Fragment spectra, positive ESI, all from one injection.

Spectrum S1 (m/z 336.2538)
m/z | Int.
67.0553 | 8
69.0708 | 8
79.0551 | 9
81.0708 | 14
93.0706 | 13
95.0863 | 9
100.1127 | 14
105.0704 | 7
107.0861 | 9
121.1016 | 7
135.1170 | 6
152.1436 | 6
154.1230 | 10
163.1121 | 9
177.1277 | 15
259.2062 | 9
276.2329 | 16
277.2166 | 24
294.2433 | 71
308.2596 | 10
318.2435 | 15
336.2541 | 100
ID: Tentative composition C20H34NO3+. Observed at 277 s.
Annotated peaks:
  336.2541 C20H34NO3+ precursor
  318.2435 C20H32NO2+ (loss of H2O)
  308.2596 C19H34NO2+ (loss of CO)
  294.2433 C18H32NO2+ (loss of C2H2O)
  277.2166 C18H29O2+ (loss of C2H5NO)
  276.2329 C18H30NO+ (loss of C2H4O2)
  259.2062 C18H27O+ (loss of C2H7NO2)
  177.1277 C12H17O+ (loss of C8H17NO2)
  163.1121 C11H15O+ (loss of C9H19NO2)
  154.1230 C9H16NO+ (loss of C11H18O2)
  152.1436 C10H18N+ (loss of C10H16O3)
  135.1170 C10H15+
  121.1016 C9H13+
  107.0861 C8H11+
  105.0704 C8H9+
  100.1127 C6H14N+
  95.0863 C7H11+
  93.0706 C7H9+
  81.0708 C6H9+
  79.0551 C6H7+
  69.0708 C5H9+
  67.0553 C5H7+

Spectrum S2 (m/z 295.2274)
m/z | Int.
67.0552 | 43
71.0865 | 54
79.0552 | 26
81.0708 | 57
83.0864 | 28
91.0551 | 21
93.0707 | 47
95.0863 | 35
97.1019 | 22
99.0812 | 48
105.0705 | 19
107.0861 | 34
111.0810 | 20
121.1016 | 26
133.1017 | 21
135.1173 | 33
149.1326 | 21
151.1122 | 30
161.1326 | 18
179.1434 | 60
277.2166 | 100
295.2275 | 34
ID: Tentative composition C18H31O3+. Observed at 277 s.
Annotated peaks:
  295.2275 C18H31O3+ precursor
  277.2166 C18H29O2+ (loss of H2O)
  179.1434 C12H19O+ (loss of C6H12O2)
  161.1326 C12H17+ (loss of C6H14O3)
  151.1122 C10H15O+ (loss of C8H16O2)
  149.1326 C11H17+ (loss of C7H14O3)
  135.1173 C10H15+ (loss of C8H16O3)
  133.1017 C10H13+ (loss of C8H18O3)
  121.1016 C9H13+ (loss of C9H18O3)
  111.0810 C7H11O+ (loss of C11H20O2)
  107.0861 C8H11+ (loss of C10H20O3)
  105.0705 C8H9+ (loss of C10H22O3)
  99.0812 C6H11O+ (loss of C12H20O2)
  97.1019 C7H13+ (loss of C11H18O3)
  95.0863 C7H11+
  93.0707 C7H9+
  91.0551 C7H7+
  83.0864 C6H11+
  81.0708 C6H9+
  79.0552 C6H7+
  71.0865 C5H11+
  67.0552 C5H7+

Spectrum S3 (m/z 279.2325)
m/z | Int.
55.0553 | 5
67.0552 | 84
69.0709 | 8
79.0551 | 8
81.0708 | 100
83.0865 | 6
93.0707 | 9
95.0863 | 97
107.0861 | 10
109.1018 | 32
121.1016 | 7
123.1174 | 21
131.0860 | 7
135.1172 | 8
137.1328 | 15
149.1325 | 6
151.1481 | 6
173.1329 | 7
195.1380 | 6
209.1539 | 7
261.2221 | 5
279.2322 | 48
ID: Composition C18H31O2+; not identified further. Class: Fatty Acyls. Observed at 277 s.
Annotated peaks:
  279.2322 C18H31O2+ precursor
  261.2221 C18H29O+ (loss of H2O)
  209.1539 C13H21O2+ (loss of C5H10)
  195.1380 C12H19O2+ (loss of C6H12)
  151.1481 C11H19+ (loss of C7H12O2)
  149.1325 C11H17+ (loss of C7H14O2)
  137.1328 C10H17+ (loss of C8H14O2)
  135.1172 C10H15+ (loss of C8H16O2)
  131.0860 C10H11+ (loss of C8H20O2)
  123.1174 C9H15+ (loss of C9H16O2)
  121.1016 C9H13+ (loss of C9H18O2)
  109.1018 C8H13+ (loss of C10H18O2)
  107.0861 C8H11+ (loss of C10H20O2)
  95.0863 C7H11+ (loss of C11H20O2)
  93.0707 C7H9+ (loss of C11H22O2)
  83.0865 C6H11+ (loss of C12H20O2)
  81.0708 C6H9+ (loss of C12H22O2)
  79.0551 C6H7+
  69.0709 C5H9+
  67.0552 C5H7+
  55.0553 C4H7+

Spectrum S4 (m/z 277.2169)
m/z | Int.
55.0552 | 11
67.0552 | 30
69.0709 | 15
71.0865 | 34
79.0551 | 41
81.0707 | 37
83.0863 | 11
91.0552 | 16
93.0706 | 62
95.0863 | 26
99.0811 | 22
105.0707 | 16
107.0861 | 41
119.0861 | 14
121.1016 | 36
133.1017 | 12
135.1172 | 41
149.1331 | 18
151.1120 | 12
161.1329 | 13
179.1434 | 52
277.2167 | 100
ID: Tentative composition C18H29O2+. Observed at 278 s.
Annotated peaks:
  277.2167 C18H29O2+ precursor
  179.1434 C12H19O+ (loss of C6H10O)
  161.1329 C12H17+ (loss of C6H12O2)
  151.1120 C10H15O+ (loss of C8H14O)
  149.1331 C11H17+ (loss of C7H12O2)
  135.1172 C10H15+ (loss of C8H14O2)
  133.1017 C10H13+ (loss of C8H16O2)
  121.1016 C9H13+ (loss of C9H16O2)
  119.0861 C9H11+ (loss of C9H18O2)
  107.0861 C8H11+ (loss of C10H18O2)
  105.0707 C8H9+ (loss of C10H20O2)
  99.0811 C6H11O+ (loss of C12H18O)
  95.0863 C7H11+ (loss of C11H18O2)
  93.0706 C7H9+ (loss of C11H20O2)
  91.0552 C7H7+ (loss of C11H22O2)
  83.0863 C6H11+ (loss of C12H18O2)
  81.0707 C6H9+ (loss of C12H20O2)
  79.0551 C6H7+ (loss of C12H22O2)
  71.0865 C5H11+
  69.0709 C5H9+
  67.0552 C5H7+
  55.0552 C4H7+

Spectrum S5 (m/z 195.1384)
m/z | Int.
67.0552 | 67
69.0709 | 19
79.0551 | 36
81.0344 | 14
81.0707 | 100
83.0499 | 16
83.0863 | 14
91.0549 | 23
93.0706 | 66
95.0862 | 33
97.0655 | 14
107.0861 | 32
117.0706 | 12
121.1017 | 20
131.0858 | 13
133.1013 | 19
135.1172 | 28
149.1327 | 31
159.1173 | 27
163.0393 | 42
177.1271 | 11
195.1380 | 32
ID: Composition C12H19O2+; not identified further. Observed at 278 s.
Annotated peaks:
  195.1380 C12H19O2+ precursor
  177.1271 C12H17O+ (loss of H2O)
  159.1173 C12H15+ (loss of 2 H2O)
  149.1327 C11H17+ (loss of CH2O2)
  135.1172 C10H15+ (loss of C2H4O2)
  133.1013 C10H13+ (loss of C2H6O2)
  131.0858 C10H11+ (loss of C2H8O2)
  121.1017 C9H13+ (loss of C3H6O2)
  117.0706 C9H9+ (loss of C3H10O2)
  107.0861 C8H11+ (loss of C4H8O2)
  97.0655 C6H9O+ (loss of C6H10O)
  95.0862 C7H11+ (loss of C5H8O2)
  93.0706 C7H9+ (loss of C5H10O2)
  91.0549 C7H7+ (loss of C5H12O2)
  83.0863 C6H11+ (loss of C6H8O2)
  83.0499 C5H7O+ (loss of C7H12O)
  81.0707 C6H9+ (loss of C6H10O2)
  81.0344 C5H5O+ (loss of C7H14O)
  79.0551 C6H7+ (loss of C6H12O2)
  69.0709 C5H9+ (loss of C7H10O2)
  67.0552 C5H7+ (loss of C7H12O2)

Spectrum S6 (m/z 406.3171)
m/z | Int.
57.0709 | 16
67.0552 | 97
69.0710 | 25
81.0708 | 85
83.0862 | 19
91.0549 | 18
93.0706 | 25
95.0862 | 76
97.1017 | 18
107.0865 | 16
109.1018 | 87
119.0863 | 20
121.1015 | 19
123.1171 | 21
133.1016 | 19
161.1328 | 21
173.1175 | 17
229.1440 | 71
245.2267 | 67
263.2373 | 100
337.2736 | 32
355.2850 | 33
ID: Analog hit: MG 18:2 | [M+NH4]+ | delta +34.0055 | +H2O2. Likely C21H40O6, observed as [M+NH4]+. The formula is firmer than the structure. Observed at 279 s.
Annotated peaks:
  263.2373 C18H31O+ (loss of C3H13NO5)
  245.2267 C18H29+ (loss of C3H15NO6)
  173.1175 C9H17O3+
  161.1328 C12H17+
  133.1016 C10H13+
  123.1171 C9H15+
  121.1015 C9H13+
  119.0863 C9H11+
  109.1018 C8H13+
  107.0865 C8H11+
  97.1017 C7H13+
  95.0862 C7H11+
  93.0706 C7H9+
  91.0549 C7H7+
  83.0862 C6H11+
  81.0708 C6H9+

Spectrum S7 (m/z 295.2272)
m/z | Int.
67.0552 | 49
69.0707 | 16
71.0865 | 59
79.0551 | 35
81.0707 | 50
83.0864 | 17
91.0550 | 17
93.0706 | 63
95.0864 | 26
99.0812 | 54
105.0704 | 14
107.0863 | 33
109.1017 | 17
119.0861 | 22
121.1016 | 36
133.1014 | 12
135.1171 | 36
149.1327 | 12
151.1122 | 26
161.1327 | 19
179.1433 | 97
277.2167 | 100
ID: Tentative composition C18H31O3+. Observed at 280 s.
Annotated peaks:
  277.2167 C18H29O2+ (loss of H2O)
  179.1433 C12H19O+ (loss of C6H12O2)
  161.1327 C12H17+ (loss of C6H14O3)
  151.1122 C10H15O+ (loss of C8H16O2)
  149.1327 C11H17+ (loss of C7H14O3)
  135.1171 C10H15+ (loss of C8H16O3)
  133.1014 C10H13+ (loss of C8H18O3)
  121.1016 C9H13+ (loss of C9H18O3)
  119.0861 C9H11+ (loss of C9H20O3)
  109.1017 C8H13+ (loss of C10H18O3)
  107.0863 C8H11+ (loss of C10H20O3)
  105.0704 C8H9+ (loss of C10H22O3)
  99.0812 C6H11O+ (loss of C12H20O2)
  95.0864 C7H11+
  93.0706 C7H9+
  91.0550 C7H7+
  83.0864 C6H11+
  81.0707 C6H9+
  79.0551 C6H7+
  71.0865 C5H11+
  69.0707 C5H9+
  67.0552 C5H7+

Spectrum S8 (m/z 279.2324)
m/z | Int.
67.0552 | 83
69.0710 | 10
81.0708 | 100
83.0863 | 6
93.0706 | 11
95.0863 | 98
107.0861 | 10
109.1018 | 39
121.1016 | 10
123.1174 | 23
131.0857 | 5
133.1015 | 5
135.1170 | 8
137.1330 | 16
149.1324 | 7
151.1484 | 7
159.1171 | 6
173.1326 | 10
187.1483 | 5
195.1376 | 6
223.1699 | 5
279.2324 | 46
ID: Composition C18H31O2+; not identified further. Class: Fatty Acyls. Observed at 280 s.
Annotated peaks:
  279.2324 C18H31O2+ precursor
  223.1699 C14H23O2+ (loss of C4H8)
  195.1376 C12H19O2+ (loss of C6H12)
  151.1484 C11H19+ (loss of C7H12O2)
  149.1324 C11H17+ (loss of C7H14O2)
  137.1330 C10H17+ (loss of C8H14O2)
  135.1170 C10H15+ (loss of C8H16O2)
  133.1015 C10H13+ (loss of C8H18O2)
  131.0857 C10H11+ (loss of C8H20O2)
  123.1174 C9H15+ (loss of C9H16O2)
  121.1016 C9H13+ (loss of C9H18O2)
  109.1018 C8H13+ (loss of C10H18O2)
  107.0861 C8H11+ (loss of C10H20O2)
  95.0863 C7H11+ (loss of C11H20O2)
  93.0706 C7H9+ (loss of C11H22O2)
  83.0863 C6H11+ (loss of C12H20O2)
  81.0708 C6H9+ (loss of C12H22O2)
  69.0710 C5H9+
  67.0552 C5H7+

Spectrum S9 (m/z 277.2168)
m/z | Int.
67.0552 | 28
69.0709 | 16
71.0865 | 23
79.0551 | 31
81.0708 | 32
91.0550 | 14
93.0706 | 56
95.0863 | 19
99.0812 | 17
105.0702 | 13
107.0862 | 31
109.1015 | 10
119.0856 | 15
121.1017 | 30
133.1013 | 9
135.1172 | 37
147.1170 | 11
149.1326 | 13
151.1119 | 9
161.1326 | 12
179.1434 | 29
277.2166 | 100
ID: Composition C18H29O2+; not identified further. Observed at 280 s.
Annotated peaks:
  277.2166 C18H29O2+ precursor
  179.1434 C12H19O+ (loss of C6H10O)
  161.1326 C12H17+ (loss of C6H12O2)
  151.1119 C10H15O+ (loss of C8H14O)
  149.1326 C11H17+ (loss of C7H12O2)
  147.1170 C11H15+ (loss of C7H14O2)
  135.1172 C10H15+ (loss of C8H14O2)
  133.1013 C10H13+ (loss of C8H16O2)
  121.1017 C9H13+ (loss of C9H16O2)
  119.0856 C9H11+ (loss of C9H18O2)
  109.1015 C8H13+ (loss of C10H16O2)
  107.0862 C8H11+ (loss of C10H18O2)
  105.0702 C8H9+ (loss of C10H20O2)
  99.0812 C6H11O+ (loss of C12H18O)
  95.0863 C7H11+ (loss of C11H18O2)
  93.0706 C7H9+ (loss of C11H20O2)
  91.0550 C7H7+ (loss of C11H22O2)
  81.0708 C6H9+ (loss of C12H20O2)
  79.0551 C6H7+ (loss of C12H22O2)
  71.0865 C5H11+
  69.0709 C5H9+
  67.0552 C5H7+

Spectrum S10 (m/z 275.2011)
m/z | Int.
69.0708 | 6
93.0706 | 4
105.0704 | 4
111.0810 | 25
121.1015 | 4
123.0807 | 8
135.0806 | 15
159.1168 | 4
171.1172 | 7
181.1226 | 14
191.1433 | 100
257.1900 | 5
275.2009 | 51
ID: Composition C18H27O2+; not identified further. Observed at 281 s.
Structure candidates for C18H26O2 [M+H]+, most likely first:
  CC(=O)C=CC=C(C)C=CC12OC1(C)CCCC2(C)C: 0.36
  CC(=O)CCC=C(C)C=CC1=C(C)C(=O)CCC1(C)C: 0.17
  CC(=O)CCC=C(C)C=CC1C(C)=CC(=O)CC1(C)C: 0.04
  CC(=O)C=CC1(C)C(C)CCC2(C)C(C)=CC(=O)CC21: 0.04
  other: 0.39
Annotated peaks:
  275.2009 C18H27O2+ precursor
  257.1900 C18H25O+ (loss of H2O)
  191.1433 C13H19O+ (loss of C5H8O)
  181.1226 C11H17O2+ (loss of C7H10)
  171.1172 C13H15+ (loss of C5H12O2)
  159.1168 C12H15+ (loss of C6H12O2)
  135.0806 C9H11O+ (loss of C9H16O)
  123.0807 C8H11O+ (loss of C10H16O)
  121.1015 C9H13+ (loss of C9H14O2)
  111.0810 C7H11O+ (loss of C11H16O)
  105.0704 C8H9+ (loss of C10H18O2)
  93.0706 C7H9+ (loss of C11H18O2)
  69.0708 C5H9+

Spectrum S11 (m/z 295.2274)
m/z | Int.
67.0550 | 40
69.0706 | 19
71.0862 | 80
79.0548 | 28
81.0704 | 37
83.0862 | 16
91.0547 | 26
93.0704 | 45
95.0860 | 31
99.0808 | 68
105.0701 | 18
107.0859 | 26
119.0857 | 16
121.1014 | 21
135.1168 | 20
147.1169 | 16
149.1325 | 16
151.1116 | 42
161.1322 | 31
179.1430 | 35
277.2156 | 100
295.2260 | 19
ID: Composition C18H31O3+; not identified further. Class: Fatty Acyls. Observed at 282 s.
Annotated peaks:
  295.2260 C18H31O3+ precursor
  277.2156 C18H29O2+ (loss of H2O)
  179.1430 C12H19O+ (loss of C6H12O2)
  161.1322 C12H17+ (loss of C6H14O3)
  151.1116 C10H15O+ (loss of C8H16O2)
  149.1325 C11H17+ (loss of C7H14O3)
  147.1169 C11H15+ (loss of C7H16O3)
  135.1168 C10H15+ (loss of C8H16O3)
  121.1014 C9H13+ (loss of C9H18O3)
  119.0857 C9H11+ (loss of C9H20O3)
  107.0859 C8H11+ (loss of C10H20O3)
  105.0701 C8H9+ (loss of C10H22O3)
  99.0808 C6H11O+ (loss of C12H20O2)
  95.0860 C7H11+
  93.0704 C7H9+
  91.0547 C7H7+
  83.0862 C6H11+
  81.0704 C6H9+
  79.0548 C6H7+
  71.0862 C5H11+
  69.0706 C5H9+
  67.0550 C5H7+

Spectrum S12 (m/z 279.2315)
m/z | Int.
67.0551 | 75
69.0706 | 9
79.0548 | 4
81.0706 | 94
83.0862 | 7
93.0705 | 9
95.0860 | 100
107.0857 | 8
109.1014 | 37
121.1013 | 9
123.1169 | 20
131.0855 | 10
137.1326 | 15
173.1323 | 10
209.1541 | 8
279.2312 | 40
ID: Composition C18H31O2+; not identified further. Observed at 282 s.
Annotated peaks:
  279.2312 C18H31O2+ precursor
  209.1541 C13H21O2+ (loss of C5H10)
  137.1326 C10H17+ (loss of C8H14O2)
  131.0855 C10H11+ (loss of C8H20O2)
  123.1169 C9H15+ (loss of C9H16O2)
  121.1013 C9H13+ (loss of C9H18O2)
  109.1014 C8H13+ (loss of C10H18O2)
  107.0857 C8H11+ (loss of C10H20O2)
  95.0860 C7H11+ (loss of C11H20O2)
  93.0705 C7H9+ (loss of C11H22O2)
  83.0862 C6H11+ (loss of C12H20O2)
  81.0706 C6H9+ (loss of C12H22O2)
  79.0548 C6H7+
  69.0706 C5H9+
  67.0551 C5H7+

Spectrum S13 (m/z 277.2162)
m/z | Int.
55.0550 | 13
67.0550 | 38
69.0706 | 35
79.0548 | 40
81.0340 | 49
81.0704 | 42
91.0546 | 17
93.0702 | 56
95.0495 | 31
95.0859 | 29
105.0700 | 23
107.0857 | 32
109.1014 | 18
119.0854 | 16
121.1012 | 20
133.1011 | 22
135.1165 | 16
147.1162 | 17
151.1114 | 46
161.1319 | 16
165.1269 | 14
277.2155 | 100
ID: Composition C18H29O2+; not identified further. Observed at 283 s.
Annotated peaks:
  277.2155 C18H29O2+ precursor
  165.1269 C11H17O+ (loss of C7H12O)
  161.1319 C12H17+ (loss of C6H12O2)
  151.1114 C10H15O+ (loss of C8H14O)
  147.1162 C11H15+ (loss of C7H14O2)
  135.1165 C10H15+ (loss of C8H14O2)
  133.1011 C10H13+ (loss of C8H16O2)
  121.1012 C9H13+ (loss of C9H16O2)
  119.0854 C9H11+ (loss of C9H18O2)
  109.1014 C8H13+ (loss of C10H16O2)
  107.0857 C8H11+ (loss of C10H18O2)
  105.0700 C8H9+ (loss of C10H20O2)
  95.0859 C7H11+ (loss of C11H18O2)
  95.0495 C6H7O+ (loss of C12H22O)
  93.0702 C7H9+ (loss of C11H20O2)
  91.0546 C7H7+ (loss of C11H22O2)
  81.0704 C6H9+ (loss of C12H20O2)
  81.0340 C5H5O+ (loss of C13H24O)
  79.0548 C6H7+ (loss of C12H22O2)
  69.0706 C5H9+
  67.0550 C5H7+
  55.0550 C4H7+

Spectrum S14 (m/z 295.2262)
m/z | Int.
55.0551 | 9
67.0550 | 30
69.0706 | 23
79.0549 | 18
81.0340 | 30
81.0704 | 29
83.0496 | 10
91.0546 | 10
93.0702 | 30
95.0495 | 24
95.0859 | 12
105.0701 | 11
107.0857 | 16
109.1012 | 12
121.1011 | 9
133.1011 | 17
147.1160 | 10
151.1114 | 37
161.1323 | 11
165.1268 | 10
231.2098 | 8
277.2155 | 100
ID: Composition C18H31O3+; not identified further. Class: Fatty Acyls. Observed at 284 s.
Annotated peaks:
  277.2155 C18H29O2+ (loss of H2O)
  231.2098 C17H27+ (loss of CH2O2 + H2O)
  165.1268 C11H17O+ (loss of C7H14O2)
  161.1323 C12H17+ (loss of C6H14O3)
  151.1114 C10H15O+ (loss of C8H16O2)
  147.1160 C11H15+ (loss of C7H16O3)
  133.1011 C10H13+ (loss of C8H18O3)
  121.1011 C9H13+ (loss of C9H18O3)
  109.1012 C8H13+ (loss of C10H18O3)
  107.0857 C8H11+ (loss of C10H20O3)
  105.0701 C8H9+ (loss of C10H22O3)
  95.0859 C7H11+
  95.0495 C6H7O+
  93.0702 C7H9+
  91.0546 C7H7+
  83.0496 C5H7O+
  81.0704 C6H9+
  81.0340 C5H5O+
  79.0549 C6H7+
  69.0706 C5H9+
  67.0550 C5H7+
  55.0551 C4H7+

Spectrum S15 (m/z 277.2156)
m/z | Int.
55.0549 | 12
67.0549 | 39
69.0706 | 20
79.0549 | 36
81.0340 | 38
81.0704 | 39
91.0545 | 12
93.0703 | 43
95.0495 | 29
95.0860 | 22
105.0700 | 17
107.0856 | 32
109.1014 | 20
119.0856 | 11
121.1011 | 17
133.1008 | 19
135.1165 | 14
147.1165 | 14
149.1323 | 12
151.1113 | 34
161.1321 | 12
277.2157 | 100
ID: Composition C18H29O2+; not identified further. Observed at 285 s.
Annotated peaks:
  277.2157 C18H29O2+ precursor
  161.1321 C12H17+ (loss of C6H12O2)
  151.1113 C10H15O+ (loss of C8H14O)
  149.1323 C11H17+ (loss of C7H12O2)
  147.1165 C11H15+ (loss of C7H14O2)
  135.1165 C10H15+ (loss of C8H14O2)
  133.1008 C10H13+ (loss of C8H16O2)
  121.1011 C9H13+ (loss of C9H16O2)
  119.0856 C9H11+ (loss of C9H18O2)
  109.1014 C8H13+ (loss of C10H16O2)
  107.0856 C8H11+ (loss of C10H18O2)
  105.0700 C8H9+ (loss of C10H20O2)
  95.0860 C7H11+ (loss of C11H18O2)
  95.0495 C6H7O+ (loss of C12H22O)
  93.0703 C7H9+ (loss of C11H20O2)
  91.0545 C7H7+ (loss of C11H22O2)
  81.0704 C6H9+ (loss of C12H20O2)
  81.0340 C5H5O+ (loss of C13H24O)
  79.0549 C6H7+ (loss of C12H22O2)
  69.0706 C5H9+
  67.0549 C5H7+
  55.0549 C4H7+

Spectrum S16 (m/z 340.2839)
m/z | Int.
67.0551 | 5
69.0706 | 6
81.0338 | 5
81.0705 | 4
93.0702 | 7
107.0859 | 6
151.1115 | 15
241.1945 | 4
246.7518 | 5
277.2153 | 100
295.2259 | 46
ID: Composition C20H38NO3+; not identified further. Observed at 286 s.
Structure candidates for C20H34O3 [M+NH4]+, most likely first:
  11-(5-pentylfuran-2-yl)undecanoic acid, CCCCCc1ccc(CCCCCCCCCCC(=O)O)o1: 0.38
  CCCc1oc(CCCCCCCCCCC(=O)O)c(C)c1C: 0.05
  ethyl 9-(5-pentylfuran-2-yl)nonanoate, CCCCCc1ccc(CCCCCCCCC(=O)OCC)o1: 0.04
  other: 0.53
Annotated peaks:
  295.2259 C18H31O3+ (loss of C2H7N)
  277.2153 C18H29O2+ (loss of C2H9NO)
  241.1945 C18H25+ (loss of C2H13NO3)
  151.1115 C10H15O+ (loss of C10H23NO2)
  107.0859 C8H11+
  93.0702 C7H9+
  81.0705 C6H9+
  81.0338 C5H5O+
  69.0706 C5H9+
  67.0551 C5H7+

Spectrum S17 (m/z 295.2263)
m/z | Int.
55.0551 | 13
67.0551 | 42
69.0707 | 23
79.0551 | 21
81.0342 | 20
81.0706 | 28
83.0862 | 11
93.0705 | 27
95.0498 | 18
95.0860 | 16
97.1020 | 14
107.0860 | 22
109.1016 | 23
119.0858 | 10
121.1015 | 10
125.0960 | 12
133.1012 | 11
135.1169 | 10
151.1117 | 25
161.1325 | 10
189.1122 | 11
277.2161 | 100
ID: Composition C18H31O3+; not identified further. Observed at 287 s.
Annotated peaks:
  277.2161 C18H29O2+ (loss of H2O)
  161.1325 C12H17+ (loss of C6H14O3)
  151.1117 C10H15O+ (loss of C8H16O2)
  135.1169 C10H15+ (loss of C8H16O3)
  133.1012 C10H13+ (loss of C8H18O3)
  125.0960 C8H13O+ (loss of C10H18O2)
  121.1015 C9H13+ (loss of C9H18O3)
  119.0858 C9H11+ (loss of C9H20O3)
  109.1016 C8H13+ (loss of C10H18O3)
  107.0860 C8H11+ (loss of C10H20O3)
  97.1020 C7H13+ (loss of C11H18O3)
  95.0860 C7H11+
  95.0498 C6H7O+
  93.0705 C7H9+
  83.0862 C6H11+
  81.0706 C6H9+
  81.0342 C5H5O+
  79.0551 C6H7+
  69.0707 C5H9+
  67.0551 C5H7+
  55.0551 C4H7+

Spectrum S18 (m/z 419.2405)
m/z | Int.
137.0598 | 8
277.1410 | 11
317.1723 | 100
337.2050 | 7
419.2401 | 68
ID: Likely formula C22H36O6 ([M+Na]+, ion C22H36NaO6+). Observed at 290 s.
Annotated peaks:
  419.2401 C22H36NaO6+ precursor
  337.2050 C19H29O5+ (loss of C3H7NaO)
  137.0598 C8H9O2+

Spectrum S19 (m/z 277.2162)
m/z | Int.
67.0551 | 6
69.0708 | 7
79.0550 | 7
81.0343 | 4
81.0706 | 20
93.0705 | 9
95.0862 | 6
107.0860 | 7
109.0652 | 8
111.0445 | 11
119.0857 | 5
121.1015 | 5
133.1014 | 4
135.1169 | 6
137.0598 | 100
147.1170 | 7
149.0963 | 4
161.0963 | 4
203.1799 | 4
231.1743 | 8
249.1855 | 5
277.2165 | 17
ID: Composition C18H29O2+; not identified further. Class: Fatty Acyls. Observed at 290 s.
Annotated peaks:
  277.2165 C18H29O2+ precursor
  249.1855 C16H25O2+ (loss of C2H4)
  231.1743 C16H23O+ (loss of C2H6O)
  203.1799 C15H23+ (loss of C3H6O2)
  161.0963 C11H13O+ (loss of C7H16O)
  149.0963 C10H13O+ (loss of C8H16O)
  147.1170 C11H15+ (loss of C7H14O2)
  137.0598 C8H9O2+ (loss of C10H20)
  135.1169 C10H15+ (loss of C8H14O2)
  133.1014 C10H13+ (loss of C8H16O2)
  121.1015 C9H13+ (loss of C9H16O2)
  119.0857 C9H11+ (loss of C9H18O2)
  111.0445 C6H7O2+ (loss of C12H22)
  109.0652 C7H9O+ (loss of C11H20O)
  107.0860 C8H11+ (loss of C10H18O2)
  95.0862 C7H11+ (loss of C11H18O2)
  93.0705 C7H9+ (loss of C11H20O2)
  81.0706 C6H9+ (loss of C12H20O2)
  81.0343 C5H5O+ (loss of C13H24O)
  79.0550 C6H7+ (loss of C12H22O2)
  69.0708 C5H9+
  67.0551 C5H7+

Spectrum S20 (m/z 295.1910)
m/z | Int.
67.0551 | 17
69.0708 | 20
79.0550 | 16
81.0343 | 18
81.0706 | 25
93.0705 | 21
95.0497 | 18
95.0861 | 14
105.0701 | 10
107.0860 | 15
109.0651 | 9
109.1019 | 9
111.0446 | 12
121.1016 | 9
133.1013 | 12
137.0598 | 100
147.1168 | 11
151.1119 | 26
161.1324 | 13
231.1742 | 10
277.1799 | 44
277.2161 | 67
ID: Composition C17H27O4+; not identified further. Observed at 290 s.
Annotated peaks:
  277.1799 C17H25O3+ (loss of H2O)
  231.1742 C16H23O+ (loss of CH2O2 + H2O)
  161.1324 C12H17+ (loss of C5H10O4)
  151.1119 C10H15O+ (loss of C7H12O3)
  147.1168 C11H15+ (loss of C6H12O4)
  137.0598 C8H9O2+ (loss of C9H18O2)
  133.1013 C10H13+ (loss of C7H14O4)
  121.1016 C9H13+ (loss of C8H14O4)
  111.0446 C6H7O2+ (loss of C11H20O2)
  109.1019 C8H13+ (loss of C9H14O4)
  109.0651 C7H9O+ (loss of C10H18O3)
  107.0860 C8H11+ (loss of C9H16O4)
  105.0701 C8H9+ (loss of C9H18O4)
  95.0861 C7H11+
  95.0497 C6H7O+
  93.0705 C7H9+
  81.0706 C6H9+
  81.0343 C5H5O+
  79.0550 C6H7+
  69.0708 C5H9+
  67.0551 C5H7+

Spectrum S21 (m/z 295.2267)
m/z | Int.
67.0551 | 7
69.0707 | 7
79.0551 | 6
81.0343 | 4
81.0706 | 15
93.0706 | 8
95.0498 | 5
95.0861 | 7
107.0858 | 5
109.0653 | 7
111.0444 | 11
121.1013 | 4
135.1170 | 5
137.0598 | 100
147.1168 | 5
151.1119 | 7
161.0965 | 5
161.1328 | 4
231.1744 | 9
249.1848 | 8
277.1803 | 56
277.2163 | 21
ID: Composition C18H31O3+; not identified further. Observed at 292 s.
Annotated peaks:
  277.2163 C18H29O2+ (loss of H2O)
  249.1848 C16H25O2+ (loss of C2H6O)
  231.1744 C16H23O+ (loss of C2H8O2)
  161.1328 C12H17+ (loss of C6H14O3)
  161.0965 C11H13O+ (loss of C7H18O2)
  151.1119 C10H15O+ (loss of C8H16O2)
  147.1168 C11H15+ (loss of C7H16O3)
  137.0598 C8H9O2+ (loss of C10H22O)
  135.1170 C10H15+ (loss of C8H16O3)
  121.1013 C9H13+ (loss of C9H18O3)
  111.0444 C6H7O2+ (loss of C12H24O)
  109.0653 C7H9O+ (loss of C11H22O2)
  107.0858 C8H11+ (loss of C10H20O3)
  95.0861 C7H11+
  95.0498 C6H7O+
  93.0706 C7H9+
  81.0706 C6H9+
  81.0343 C5H5O+
  79.0551 C6H7+
  69.0707 C5H9+
  67.0551 C5H7+

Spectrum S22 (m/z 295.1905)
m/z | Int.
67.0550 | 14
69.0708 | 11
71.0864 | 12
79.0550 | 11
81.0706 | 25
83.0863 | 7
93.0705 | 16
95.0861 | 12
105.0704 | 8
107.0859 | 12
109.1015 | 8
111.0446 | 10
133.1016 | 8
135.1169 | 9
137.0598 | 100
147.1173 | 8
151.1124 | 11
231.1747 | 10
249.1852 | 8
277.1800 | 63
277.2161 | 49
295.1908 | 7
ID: Composition C17H27O4+; not identified further. Observed at 293 s.
Annotated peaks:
  295.1908 C17H27O4+ precursor
  277.1800 C17H25O3+ (loss of H2O)
  249.1852 C16H25O2+ (loss of CH2O2)
  231.1747 C16H23O+ (loss of CH2O2 + H2O)
  151.1124 C10H15O+ (loss of C7H12O3)
  147.1173 C11H15+ (loss of C6H12O4)
  137.0598 C8H9O2+ (loss of C9H18O2)
  135.1169 C10H15+ (loss of C7H12O4)
  133.1016 C10H13+ (loss of C7H14O4)
  111.0446 C6H7O2+ (loss of C11H20O2)
  109.1015 C8H13+ (loss of C9H14O4)
  107.0859 C8H11+ (loss of C9H16O4)
  105.0704 C8H9+ (loss of C9H18O4)
  95.0861 C7H11+
  93.0705 C7H9+
  83.0863 C6H11+
  81.0706 C6H9+
  79.0550 C6H7+
  71.0864 C5H11+
  69.0708 C5H9+
  67.0550 C5H7+

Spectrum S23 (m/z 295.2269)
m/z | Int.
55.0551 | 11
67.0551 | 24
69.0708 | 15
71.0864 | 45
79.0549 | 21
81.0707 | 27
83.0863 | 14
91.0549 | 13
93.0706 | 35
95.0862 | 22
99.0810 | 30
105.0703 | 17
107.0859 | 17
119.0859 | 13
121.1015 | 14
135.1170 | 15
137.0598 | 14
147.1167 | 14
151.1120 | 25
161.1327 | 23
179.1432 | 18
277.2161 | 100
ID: Tentative composition C18H31O3+. Observed at 294 s.
Annotated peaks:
  277.2161 C18H29O2+ (loss of H2O)
  179.1432 C12H19O+ (loss of C6H12O2)
  161.1327 C12H17+ (loss of C6H14O3)
  151.1120 C10H15O+ (loss of C8H16O2)
  147.1167 C11H15+ (loss of C7H16O3)
  137.0598 C8H9O2+ (loss of C10H22O)
  135.1170 C10H15+ (loss of C8H16O3)
  121.1015 C9H13+ (loss of C9H18O3)
  119.0859 C9H11+ (loss of C9H20O3)
  107.0859 C8H11+ (loss of C10H20O3)
  105.0703 C8H9+ (loss of C10H22O3)
  99.0810 C6H11O+ (loss of C12H20O2)
  95.0862 C7H11+
  93.0706 C7H9+
  91.0549 C7H7+
  83.0863 C6H11+
  81.0707 C6H9+
  79.0549 C6H7+
  71.0864 C5H11+
  69.0708 C5H9+
  67.0551 C5H7+
  55.0551 C4H7+

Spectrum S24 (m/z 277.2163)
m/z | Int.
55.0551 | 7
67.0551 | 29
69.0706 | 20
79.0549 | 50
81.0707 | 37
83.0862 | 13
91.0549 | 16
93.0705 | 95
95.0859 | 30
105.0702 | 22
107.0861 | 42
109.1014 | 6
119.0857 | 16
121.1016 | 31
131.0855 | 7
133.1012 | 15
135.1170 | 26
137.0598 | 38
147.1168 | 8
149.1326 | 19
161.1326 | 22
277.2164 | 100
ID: Composition C18H29O2+; not identified further. Observed at 295 s.
Annotated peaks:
  277.2164 C18H29O2+ precursor
  161.1326 C12H17+ (loss of C6H12O2)
  149.1326 C11H17+ (loss of C7H12O2)
  147.1168 C11H15+ (loss of C7H14O2)
  137.0598 C8H9O2+ (loss of C10H20)
  135.1170 C10H15+ (loss of C8H14O2)
  133.1012 C10H13+ (loss of C8H16O2)
  131.0855 C10H11+ (loss of C8H18O2)
  121.1016 C9H13+ (loss of C9H16O2)
  119.0857 C9H11+ (loss of C9H18O2)
  109.1014 C8H13+ (loss of C10H16O2)
  107.0861 C8H11+ (loss of C10H18O2)
  105.0702 C8H9+ (loss of C10H20O2)
  95.0859 C7H11+ (loss of C11H18O2)
  93.0705 C7H9+ (loss of C11H20O2)
  91.0549 C7H7+ (loss of C11H22O2)
  83.0862 C6H11+ (loss of C12H18O2)
  81.0707 C6H9+ (loss of C12H20O2)
  79.0549 C6H7+ (loss of C12H22O2)
  69.0706 C5H9+
  67.0551 C5H7+
  55.0551 C4H7+

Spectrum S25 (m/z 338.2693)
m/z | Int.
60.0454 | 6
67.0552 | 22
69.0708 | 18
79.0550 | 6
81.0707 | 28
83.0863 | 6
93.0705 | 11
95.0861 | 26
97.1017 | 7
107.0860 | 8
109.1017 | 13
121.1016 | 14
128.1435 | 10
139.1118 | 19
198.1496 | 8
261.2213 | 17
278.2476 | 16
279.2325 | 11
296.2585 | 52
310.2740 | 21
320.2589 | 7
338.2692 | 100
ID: Composition C20H36NO3+; not identified further. Observed at 296 s.
Annotated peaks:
  338.2692 C20H36NO3+ precursor
  320.2589 C20H34NO2+ (loss of H2O)
  310.2740 C19H36NO2+ (loss of CO)
  296.2585 C18H34NO2+ (loss of C2H2O)
  279.2325 C18H31O2+ (loss of C2H5NO)
  278.2476 C18H32NO+ (loss of C2H4O2)
  261.2213 C18H29O+ (loss of C2H7NO2)
  198.1496 C11H20NO2+ (loss of C9H16O)
  139.1118 C9H15O+ (loss of C11H21NO2)
  128.1435 C8H18N+
  121.1016 C9H13+
  109.1017 C8H13+
  107.0860 C8H11+
  97.1017 C7H13+
  95.0861 C7H11+
  93.0705 C7H9+
  83.0863 C6H11+
  81.0707 C6H9+
  79.0550 C6H7+
  69.0708 C5H9+
  67.0552 C5H7+
  60.0454 C2H6NO+

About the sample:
Sample origin: Ficus exasperata
Mass spectrometer: Q Exactive
Method: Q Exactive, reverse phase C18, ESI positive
Extract: ethyl acetate (100%)
Material: leaves
Data set: sdiv ecometabolomics toydataset
Accession: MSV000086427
